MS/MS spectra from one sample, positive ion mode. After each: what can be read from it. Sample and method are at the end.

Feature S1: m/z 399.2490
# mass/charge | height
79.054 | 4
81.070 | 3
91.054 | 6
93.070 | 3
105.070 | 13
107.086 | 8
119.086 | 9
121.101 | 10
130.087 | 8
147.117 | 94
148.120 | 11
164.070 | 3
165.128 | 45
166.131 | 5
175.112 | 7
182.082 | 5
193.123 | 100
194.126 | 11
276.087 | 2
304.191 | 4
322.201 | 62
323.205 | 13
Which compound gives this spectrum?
The ion is C20H35N2O6+. Another ion of the same compound would help confirm this. Estimated probability 0.93. Retention time: 197 s.
Peaks:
  91.054 C7H7+
  105.070 C8H9+
  107.086 C8H11+
  119.086 C9H11+
  121.101 C9H13+
  130.087 C6H12NO2+
  147.117 C11H15+
  165.128 C11H17O+
  175.112 C12H15O+
  182.082 C9H12NO3+
  193.123 C12H17O2+
  304.191 C18H26NO3+ (C2H9NO3 lost)
  322.201 C18H28NO4+ (C2H7NO2 lost)

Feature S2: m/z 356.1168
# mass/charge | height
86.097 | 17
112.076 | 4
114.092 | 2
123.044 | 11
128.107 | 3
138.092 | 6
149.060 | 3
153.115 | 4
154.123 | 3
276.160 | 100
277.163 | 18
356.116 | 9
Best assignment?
C16H22NO6S+; most likely C16H21NO6S as [M+H]+. No structure assigned. Likely class: Organic sulfuric acids and derivatives. Estimated probability 0.94. Retention time: 203 s.
Structure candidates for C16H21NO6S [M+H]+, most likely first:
  O=C(C=CCCc1ccc(OS(=O)(=O)O)c(O)c1)N1CCCCC1 (in silico) 9%
  O=C(C=CCCc1ccc(O)c(OS(=O)(=O)O)c1)N1CCCCC1 (in silico) 6%
  something else 85%
Peaks:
  86.097 C5H12N+
  123.044 C7H7O2+
  138.092 C8H12NO+
  276.160 C16H22NO3+ (SO3 lost)
  356.116 precursor

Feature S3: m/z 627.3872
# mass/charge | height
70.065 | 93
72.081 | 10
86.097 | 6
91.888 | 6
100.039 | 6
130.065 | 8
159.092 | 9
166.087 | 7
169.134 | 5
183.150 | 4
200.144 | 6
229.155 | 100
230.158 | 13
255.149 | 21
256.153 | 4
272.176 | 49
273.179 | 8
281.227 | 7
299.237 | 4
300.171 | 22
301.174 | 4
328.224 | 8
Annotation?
The ion is C33H51N6O6+. Likely class: Polypeptides. Estimated probability 0.99. Retention time: 207 s.
Peaks:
  70.065 C4H8N+
  72.081 C4H10N+
  86.097 C5H12N+
  100.039 C4H6NO2+
  130.065 C9H8N+
  159.092 C10H11N2+
  166.087 C9H12NO2+
  169.134 C9H17N2O+
  183.150 C10H19N2O+
  200.144 C14H18N+
  229.155 C11H21N2O3+
  255.149 C16H19N2O+
  272.176 C16H22N3O+
  281.227 C21H29+
  299.237 C21H31O+
  300.171 C17H22N3O2+
  328.224 C16H30N3O4+

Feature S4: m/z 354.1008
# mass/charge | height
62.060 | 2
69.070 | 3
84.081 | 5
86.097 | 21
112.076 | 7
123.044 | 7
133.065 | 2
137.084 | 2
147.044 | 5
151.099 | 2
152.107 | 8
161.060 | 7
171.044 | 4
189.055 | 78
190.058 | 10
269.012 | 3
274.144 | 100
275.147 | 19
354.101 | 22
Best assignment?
C16H20NO6S+; most likely C16H19NO6S as [M+H]+. No structure assigned. Estimated probability 0.98. Retention time: 210 s.
Structure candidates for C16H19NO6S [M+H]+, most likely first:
  O=C(C=CC=Cc1ccc(O)c(OS(=O)(=O)O)c1)N1CCCCC1 (in silico) 8%
  O=C(C=CC=Cc1ccc(OS(=O)(=O)O)c(O)c1)N1CCCCC1 (in silico) 7%
  something else 85%
Peaks:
  84.081 C5H10N+
  86.097 C5H12N+
  112.076 C6H10NO+
  123.044 C7H7O2+
  147.044 C9H7O2+
  152.107 C9H14NO+
  161.060 C10H9O2+
  189.055 C11H9O3+
  274.144 C16H20NO3+ (SO3 lost)
  354.101 precursor

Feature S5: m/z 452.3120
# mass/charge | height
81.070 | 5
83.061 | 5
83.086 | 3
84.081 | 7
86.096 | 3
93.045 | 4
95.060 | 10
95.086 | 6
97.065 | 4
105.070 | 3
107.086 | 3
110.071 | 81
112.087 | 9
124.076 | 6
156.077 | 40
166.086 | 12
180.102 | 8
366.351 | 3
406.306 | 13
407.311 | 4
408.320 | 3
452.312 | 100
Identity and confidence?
C24H42N3O5+; most likely C24H41N3O5 as [M+H]+. No structure assigned. Likely class: Carboxylic acids and derivatives. Estimated probability 0.90. Retention time: 210 s.
Structure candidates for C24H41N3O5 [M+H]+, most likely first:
  O=C(O)CCCCCCCCCCCCCCCCC(=O)NC(Cc1cnc[nH]1)C(=O)O (in silico) 12%
  O=C(CCCCCCCC1OC1CCCCCCCCO)NC(Cc1cnc[nH]1)C(=O)O (in silico) 4%
  something else 84%
Peaks:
  81.070 C6H9+
  83.061 C4H7N2+
  84.081 C5H10N+
  93.045 C5H5N2+
  95.060 C5H7N2+
  95.086 C7H11+
  97.065 C6H9O+
  110.071 C5H8N3+
  112.087 C5H10N3+
  124.076 C7H10NO+
  156.077 C6H10N3O2+
  166.086 C9H12NO2+
  180.102 C10H14NO2+
  406.306 C23H40N3O3+ (CH2O2 lost)
  452.312 precursor

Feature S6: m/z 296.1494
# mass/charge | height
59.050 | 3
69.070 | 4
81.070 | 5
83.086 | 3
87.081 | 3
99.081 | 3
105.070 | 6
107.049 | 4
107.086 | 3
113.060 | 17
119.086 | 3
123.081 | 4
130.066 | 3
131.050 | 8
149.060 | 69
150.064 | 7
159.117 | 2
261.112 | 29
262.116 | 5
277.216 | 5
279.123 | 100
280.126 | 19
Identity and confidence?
C15H22NO5+; most likely C15H18O5 as [M+NH4]+. No structure assigned. Estimated probability 0.98. Retention time: 211 s.
Structure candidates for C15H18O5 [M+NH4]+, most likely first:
  CC(CC(=O)CC(C)c1ccc(C(=O)O)cc1)C(=O)O (in silico) 12%
  something else 88%
Peaks:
  81.070 C6H9+
  105.070 C8H9+
  107.049 C7H7O+
  113.060 C6H9O2+
  131.050 C9H7O+
  149.060 C9H9O2+
  261.112 C15H17O4+ (H2O + NH3 lost)
  279.123 C15H19O5+ (NH3 lost)

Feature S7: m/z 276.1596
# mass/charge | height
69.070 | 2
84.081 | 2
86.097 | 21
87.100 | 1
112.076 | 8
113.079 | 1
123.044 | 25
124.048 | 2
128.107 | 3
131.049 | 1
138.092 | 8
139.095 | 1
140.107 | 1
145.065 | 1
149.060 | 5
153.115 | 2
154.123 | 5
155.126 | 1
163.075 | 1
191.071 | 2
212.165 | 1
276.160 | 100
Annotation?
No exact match. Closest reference: Piperanine, O=C(C=CCCc1ccc2c(c1)OCO2)N1CCCCC1 ([M+H]+ 288.1594), shifted by -12.0000 (-C). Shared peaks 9, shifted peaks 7. Likely C16H21NO3, observed as [M+H]+. The scaffold is a hypothesis. Retention time: 213 s.
Peaks:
  69.070 C5H9+
  84.081 C5H10N+
  86.097 C5H12N+
  112.076 C6H10NO+
  123.044 C7H7O2+
  128.107 C7H14NO+
  131.049 C9H7O+
  138.092 C8H12NO+
  140.107 C8H14NO+
  145.065 C10H9O+
  149.060 C9H9O2+
  154.123 C9H16NO+
  163.075 C10H11O2+
  191.071 C11H11O3+ (C5H11N lost)
  276.160 precursor

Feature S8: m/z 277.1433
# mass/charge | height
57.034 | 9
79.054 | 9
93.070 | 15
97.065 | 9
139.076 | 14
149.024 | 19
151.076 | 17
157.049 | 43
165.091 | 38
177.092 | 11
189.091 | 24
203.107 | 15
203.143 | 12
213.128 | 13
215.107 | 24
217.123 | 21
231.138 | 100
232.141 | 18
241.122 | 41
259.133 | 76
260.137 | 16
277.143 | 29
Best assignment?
The ion is C16H21O4+. Estimated probability 1.00. Retention time: 223 s.
Peaks:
  57.034 C3H5O+
  79.054 C6H7+
  93.070 C7H9+
  97.065 C6H9O+
  139.076 C8H11O2+
  149.024 C8H5O3+
  151.076 C9H11O2+
  157.049 C7H9O4+
  165.091 C10H13O2+
  177.092 C11H13O2+
  189.091 C12H13O2+ (C4H8O2 lost)
  203.107 C13H15O2+ (C3H6O2 lost)
  203.143 C14H19O+ (C2H2O3 lost)
  213.128 C15H17O+ (CH2O2 + H2O lost)
  215.107 C14H15O2+ (C2H6O2 lost)
  217.123 C14H17O2+ (C2H4O2 lost)
  231.138 C15H19O2+ (CH2O2 lost)
  241.122 C16H17O2+ (2 H2O lost)
  259.133 C16H19O3+ (H2O lost)
  277.143 precursor

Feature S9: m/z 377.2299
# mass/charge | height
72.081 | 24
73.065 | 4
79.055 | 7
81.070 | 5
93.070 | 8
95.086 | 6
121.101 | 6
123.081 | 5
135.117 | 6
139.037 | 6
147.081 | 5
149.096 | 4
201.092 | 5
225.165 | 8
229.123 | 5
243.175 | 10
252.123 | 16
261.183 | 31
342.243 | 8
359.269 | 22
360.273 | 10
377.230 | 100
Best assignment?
C20H34NaO5+; most likely C20H34O5 as [M+Na]+. No structure assigned. Likely class: Fatty Acyls. Estimated probability 0.94. Retention time: 223 s.
Peaks:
  73.065 C4H9O+
  79.055 C6H7+
  81.070 C6H9+
  93.070 C7H9+
  95.086 C7H11+
  121.101 C9H13+
  123.081 C8H11O+
  135.117 C10H15+
  139.037 C5H8NaO3+
  147.081 C10H11O+
  149.096 C10H13O+
  201.092 C13H13O2+
  225.165 C17H21+
  243.175 C17H23O+
  261.183 C15H26NaO2+
  377.230 precursor

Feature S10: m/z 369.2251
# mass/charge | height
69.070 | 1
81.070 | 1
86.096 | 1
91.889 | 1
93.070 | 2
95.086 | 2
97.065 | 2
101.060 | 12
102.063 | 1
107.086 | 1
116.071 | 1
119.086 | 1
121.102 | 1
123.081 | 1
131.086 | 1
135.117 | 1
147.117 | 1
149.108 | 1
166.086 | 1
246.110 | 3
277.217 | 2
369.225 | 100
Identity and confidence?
C18H34NaO6+; most likely C18H34O6 as [M+Na]+. No structure assigned. Another ion of the same compound would help confirm this. Estimated probability 0.92. Retention time: 225 s.
Peaks:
  69.070 C5H9+
  81.070 C6H9+
  93.070 C7H9+
  95.086 C7H11+
  97.065 C6H9O+
  101.060 C5H9O2+
  107.086 C8H11+
  119.086 C9H11+
  121.102 C9H13+
  123.081 C8H11O+
  131.086 C10H11+
  135.117 C10H15+
  147.117 C11H15+
  277.217 C18H29O2+ (H5NaO4 lost)
  369.225 precursor

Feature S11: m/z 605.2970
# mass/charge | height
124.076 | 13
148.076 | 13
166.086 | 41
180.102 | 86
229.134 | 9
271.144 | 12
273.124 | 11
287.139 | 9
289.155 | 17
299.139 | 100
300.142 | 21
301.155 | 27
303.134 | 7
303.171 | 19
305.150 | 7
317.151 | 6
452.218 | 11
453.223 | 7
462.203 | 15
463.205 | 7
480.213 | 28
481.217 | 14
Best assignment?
C33H41N4O7+; most likely C33H40N4O7 as [M+H]+. No structure assigned. Likely class: Tetrapyrroles and derivatives. Estimated probability 0.94. Retention time: 227 s.
Peaks:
  124.076 C7H10NO+
  148.076 C9H10NO+
  166.086 C9H12NO2+
  180.102 C10H14NO2+
  229.134 C14H17N2O+
  271.144 C16H19N2O2+
  273.124 C15H17N2O3+
  287.139 C16H19N2O3+
  289.155 C16H21N2O3+
  299.139 C17H19N2O3+
  301.155 C17H21N2O3+
  303.134 C16H19N2O4+
  303.171 C17H23N2O3+
  305.150 C16H21N2O4+
  317.151 C17H21N2O4+
  452.218 C25H30N3O5+
  462.203 C26H28N3O5+
  480.213 C26H30N3O6+

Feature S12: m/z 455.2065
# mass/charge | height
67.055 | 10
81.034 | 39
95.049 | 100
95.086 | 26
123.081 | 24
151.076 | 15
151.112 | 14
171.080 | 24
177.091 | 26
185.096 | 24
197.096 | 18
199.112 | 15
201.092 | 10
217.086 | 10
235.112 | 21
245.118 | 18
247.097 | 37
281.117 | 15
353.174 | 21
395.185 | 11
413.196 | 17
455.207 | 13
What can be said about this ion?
The ion is C26H31O7+. Estimated probability 0.97. Retention time: 241 s.
Peaks:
  67.055 C5H7+
  81.034 C5H5O+
  95.049 C6H7O+
  95.086 C7H11+
  123.081 C8H11O+
  151.076 C9H11O2+
  151.112 C10H15O+
  171.080 C12H11O+
  177.091 C11H13O2+
  185.096 C13H13O+
  197.096 C14H13O+
  199.112 C14H15O+
  201.092 C13H13O2+
  217.086 C13H13O3+
  235.112 C17H15O+
  245.118 C15H17O3+
  247.097 C14H15O4+
  281.117 C18H17O3+
  353.174 C22H25O4+
  395.185 C24H27O5+ (C2H4O2 lost)
  413.196 C24H29O6+ (C2H2O lost)
  455.207 precursor

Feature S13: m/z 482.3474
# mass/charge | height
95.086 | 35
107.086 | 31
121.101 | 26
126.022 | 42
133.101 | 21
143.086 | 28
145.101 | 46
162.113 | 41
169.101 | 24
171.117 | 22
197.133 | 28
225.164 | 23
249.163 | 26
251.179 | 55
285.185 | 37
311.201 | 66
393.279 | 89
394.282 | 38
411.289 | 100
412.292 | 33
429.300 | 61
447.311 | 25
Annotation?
The ion is C27H48NO6+. Likely class: Steroids and steroid derivatives. Estimated probability 0.99. Retention time: 245 s.
Peaks:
  95.086 C7H11+
  107.086 C8H11+
  121.101 C9H13+
  133.101 C10H13+
  143.086 C11H11+
  145.101 C11H13+
  162.113 C7H16NO3+
  169.101 C13H13+
  171.117 C13H15+
  197.133 C15H17+
  225.164 C17H21+
  249.163 C19H21+
  251.179 C19H23+
  393.279 C27H37O2+ (H11NO4 lost)
  411.289 C27H39O3+ (H9NO3 lost)
  429.300 C27H41O4+ (2 H2O + NH3 lost)
  447.311 C27H43O5+ (H2O + NH3 lost)

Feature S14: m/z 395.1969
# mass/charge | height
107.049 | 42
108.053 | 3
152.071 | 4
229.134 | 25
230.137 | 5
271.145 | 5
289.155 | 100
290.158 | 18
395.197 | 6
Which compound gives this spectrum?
C23H27N2O4+; most likely C23H26N2O4 as [M+H]+. No structure assigned. Estimated probability 0.98. Retention time: 245 s.
Peaks:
  107.049 C7H7O+
  152.071 C8H10NO2+
  229.134 C14H17N2O+
  271.145 C16H19N2O2+
  289.155 C16H21N2O3+
  395.197 precursor

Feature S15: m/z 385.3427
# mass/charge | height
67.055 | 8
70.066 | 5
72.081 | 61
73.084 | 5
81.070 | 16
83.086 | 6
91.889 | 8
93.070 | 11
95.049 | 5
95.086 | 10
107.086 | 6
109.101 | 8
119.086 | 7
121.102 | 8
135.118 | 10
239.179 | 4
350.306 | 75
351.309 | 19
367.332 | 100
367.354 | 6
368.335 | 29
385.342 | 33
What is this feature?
C22H45N2O3+; most likely C22H44N2O3 as [M+H]+. No structure assigned. Estimated probability 0.97. Retention time: 247 s.
Peaks:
  67.055 C5H7+
  70.066 C4H8N+
  72.081 C4H10N+
  81.070 C6H9+
  83.086 C6H11+
  93.070 C7H9+
  95.049 C6H7O+
  95.086 C7H11+
  107.086 C8H11+
  109.101 C8H13+
  119.086 C9H11+
  121.102 C9H13+
  135.118 C10H15+
  350.306 C22H40NO2+ (H2O + NH3 lost)
  367.332 C22H43N2O2+ (H2O lost)
  385.342 precursor

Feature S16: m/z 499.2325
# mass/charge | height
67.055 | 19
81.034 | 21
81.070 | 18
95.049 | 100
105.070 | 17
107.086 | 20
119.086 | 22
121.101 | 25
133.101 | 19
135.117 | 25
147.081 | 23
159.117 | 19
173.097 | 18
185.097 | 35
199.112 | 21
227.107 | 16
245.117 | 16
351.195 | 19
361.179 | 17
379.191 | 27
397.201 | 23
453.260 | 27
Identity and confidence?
The ion is C28H35O8+. Estimated probability 0.99. Retention time: 255 s.
Peaks:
  67.055 C5H7+
  81.034 C5H5O+
  81.070 C6H9+
  95.049 C6H7O+
  105.070 C8H9+
  107.086 C8H11+
  119.086 C9H11+
  121.101 C9H13+
  133.101 C10H13+
  135.117 C10H15+
  147.081 C10H11O+
  159.117 C12H15+
  173.097 C12H13O+
  185.097 C13H13O+
  199.112 C14H15O+
  227.107 C15H15O2+
  245.117 C15H17O3+
  351.195 C23H27O3+
  379.191 C24H27O4+
  397.201 C24H29O5+

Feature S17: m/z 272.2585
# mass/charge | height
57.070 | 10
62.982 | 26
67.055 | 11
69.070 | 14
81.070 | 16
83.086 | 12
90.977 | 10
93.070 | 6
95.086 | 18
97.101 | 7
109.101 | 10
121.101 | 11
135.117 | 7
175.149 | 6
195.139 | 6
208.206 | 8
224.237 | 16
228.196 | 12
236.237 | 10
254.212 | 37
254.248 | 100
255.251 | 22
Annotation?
The ion is C16H34NO2+. Estimated probability 1.00. Retention time: 262 s.
Peaks:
  57.070 C4H9+
  67.055 C5H7+
  69.070 C5H9+
  81.070 C6H9+
  83.086 C6H11+
  93.070 C7H9+
  95.086 C7H11+
  97.101 C7H13+
  109.101 C8H13+
  121.101 C9H13+
  135.117 C10H15+
  208.206 C14H26N+ (C2H8O2 lost)
  224.237 C15H30N+ (CH4O2 lost)
  228.196 C13H26NO2+ (C3H8 lost)
  236.237 C16H30N+ (2 H2O lost)
  254.248 C16H32NO+ (H2O lost)

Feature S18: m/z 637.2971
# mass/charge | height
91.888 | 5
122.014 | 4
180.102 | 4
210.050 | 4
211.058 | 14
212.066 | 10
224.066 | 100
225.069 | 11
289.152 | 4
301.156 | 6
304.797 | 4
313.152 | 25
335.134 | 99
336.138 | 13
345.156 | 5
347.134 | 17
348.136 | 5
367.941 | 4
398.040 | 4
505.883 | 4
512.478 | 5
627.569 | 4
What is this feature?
No confident match or formula. Retention time: 269 s.

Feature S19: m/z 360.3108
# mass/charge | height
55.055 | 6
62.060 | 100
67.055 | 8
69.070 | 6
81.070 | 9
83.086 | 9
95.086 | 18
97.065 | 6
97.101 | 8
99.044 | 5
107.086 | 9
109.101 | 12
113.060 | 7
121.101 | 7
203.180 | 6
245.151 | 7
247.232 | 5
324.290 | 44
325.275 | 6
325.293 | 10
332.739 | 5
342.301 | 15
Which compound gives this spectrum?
The ion is C20H42NO4+. Estimated probability 1.00. Retention time: 271 s.
Peaks:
  55.055 C4H7+
  62.060 C2H8NO+
  67.055 C5H7+
  69.070 C5H9+
  81.070 C6H9+
  83.086 C6H11+
  95.086 C7H11+
  97.065 C6H9O+
  97.101 C7H13+
  99.044 C5H7O2+
  107.086 C8H11+
  109.101 C8H13+
  113.060 C6H9O2+
  121.101 C9H13+
  324.290 C20H38NO2+ (2 H2O lost)
  342.301 C20H40NO3+ (H2O lost)

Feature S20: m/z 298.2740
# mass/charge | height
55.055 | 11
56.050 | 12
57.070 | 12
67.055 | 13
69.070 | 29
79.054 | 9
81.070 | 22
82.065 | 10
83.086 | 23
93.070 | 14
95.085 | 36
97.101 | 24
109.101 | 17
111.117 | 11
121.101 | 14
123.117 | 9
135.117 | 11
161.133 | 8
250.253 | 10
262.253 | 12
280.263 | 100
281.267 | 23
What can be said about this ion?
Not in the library, but it fragments like SPB 17:1;O2 offset by +12.0000 = +C. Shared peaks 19, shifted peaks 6. So [M+H]+ of C18H35NO2. The link is tentative. Retention time: 271 s.
Peaks:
  55.055 C4H7+
  56.050 C3H6N+
  57.070 C4H9+
  67.055 C5H7+
  69.070 C5H9+
  79.054 C6H7+
  81.070 C6H9+
  82.065 C5H8N+
  83.086 C6H11+
  93.070 C7H9+
  95.085 C7H11+
  97.101 C7H13+
  109.101 C8H13+
  111.117 C8H15+
  121.101 C9H13+
  123.117 C9H15+
  135.117 C10H15+
  161.133 C12H17+
  250.253 C17H32N+ (CH4O2 lost)
  262.253 C18H32N+ (2 H2O lost)
  280.263 C18H34NO+ (H2O lost)

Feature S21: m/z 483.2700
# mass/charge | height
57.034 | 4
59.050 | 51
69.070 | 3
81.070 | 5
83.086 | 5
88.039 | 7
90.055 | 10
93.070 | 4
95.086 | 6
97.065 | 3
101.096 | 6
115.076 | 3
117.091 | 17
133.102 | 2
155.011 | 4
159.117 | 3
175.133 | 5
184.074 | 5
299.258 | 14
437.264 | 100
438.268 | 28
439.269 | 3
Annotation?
Level 4: C24H39N2O8+. Retention time: 294 s.
Peaks:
  57.034 C3H5O+
  59.050 C3H7O+
  81.070 C6H9+
  83.086 C6H11+
  88.039 C3H6NO2+
  90.055 C3H8NO2+
  93.070 C7H9+
  95.086 C7H11+
  101.096 C6H13O+
  117.091 C6H13O2+
  175.133 C9H19O3+
  299.258 C18H35O3+
  437.264 C23H37N2O6+ (CH2O2 lost)

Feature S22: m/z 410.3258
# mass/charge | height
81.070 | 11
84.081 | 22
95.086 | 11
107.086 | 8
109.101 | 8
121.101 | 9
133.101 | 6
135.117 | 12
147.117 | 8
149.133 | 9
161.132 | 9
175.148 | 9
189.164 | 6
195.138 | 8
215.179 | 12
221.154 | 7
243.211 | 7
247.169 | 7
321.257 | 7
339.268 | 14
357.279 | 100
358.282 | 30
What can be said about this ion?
The ion is C24H44NO4+. Likely class: Steroids and steroid derivatives. Estimated probability 1.00. Retention time: 295 s.
Peaks:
  81.070 C6H9+
  95.086 C7H11+
  107.086 C8H11+
  109.101 C8H13+
  121.101 C9H13+
  133.101 C10H13+
  135.117 C10H15+
  147.117 C11H15+
  149.133 C11H17+
  161.132 C12H17+
  175.148 C13H19+
  189.164 C14H21+
  195.138 C12H19O2+
  215.179 C16H23+
  221.154 C14H21O2+
  321.257 C24H33+ (H11NO4 lost)
  339.268 C24H35O+ (H9NO3 lost)
  357.279 C24H37O2+ (2 H2O + NH3 lost)

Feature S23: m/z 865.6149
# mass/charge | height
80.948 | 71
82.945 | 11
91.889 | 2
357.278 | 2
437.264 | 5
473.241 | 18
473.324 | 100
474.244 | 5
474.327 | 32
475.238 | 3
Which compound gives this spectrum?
Unassigned. Retention time: 300 s.

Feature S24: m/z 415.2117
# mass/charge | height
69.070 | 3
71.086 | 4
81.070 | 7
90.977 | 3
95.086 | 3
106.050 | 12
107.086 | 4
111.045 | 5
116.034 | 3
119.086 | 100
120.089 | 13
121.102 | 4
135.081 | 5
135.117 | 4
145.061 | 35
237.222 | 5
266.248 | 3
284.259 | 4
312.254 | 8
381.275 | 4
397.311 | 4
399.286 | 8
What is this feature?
The ion is C24H31O6+. Estimated probability 0.95. Retention time: 307 s.
Peaks:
  71.086 C5H11+
  81.070 C6H9+
  111.045 C6H7O2+
  119.086 C9H11+
  135.081 C9H11O+

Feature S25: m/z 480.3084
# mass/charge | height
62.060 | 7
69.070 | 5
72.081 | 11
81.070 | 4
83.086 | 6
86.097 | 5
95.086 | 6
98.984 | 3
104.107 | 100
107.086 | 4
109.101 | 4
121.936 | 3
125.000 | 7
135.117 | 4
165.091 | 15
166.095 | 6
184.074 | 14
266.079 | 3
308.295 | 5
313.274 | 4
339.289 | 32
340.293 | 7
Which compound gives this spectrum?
The ion is C23H47NO7P+. Likely class: Glycerophospholipids. Estimated probability 0.99. Retention time: 322 s.
Peaks:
  62.060 C2H8NO+
  69.070 C5H9+
  72.081 C4H10N+
  81.070 C6H9+
  83.086 C6H11+
  86.097 C5H12N+
  95.086 C7H11+
  104.107 C5H14NO+
  109.101 C8H13+
  125.000 C2H6O4P+
  165.091 C10H13O2+
  184.074 C5H15NO4P+
  308.295 C20H38NO+
  313.274 C19H37O3+
  339.289 C21H39O3+
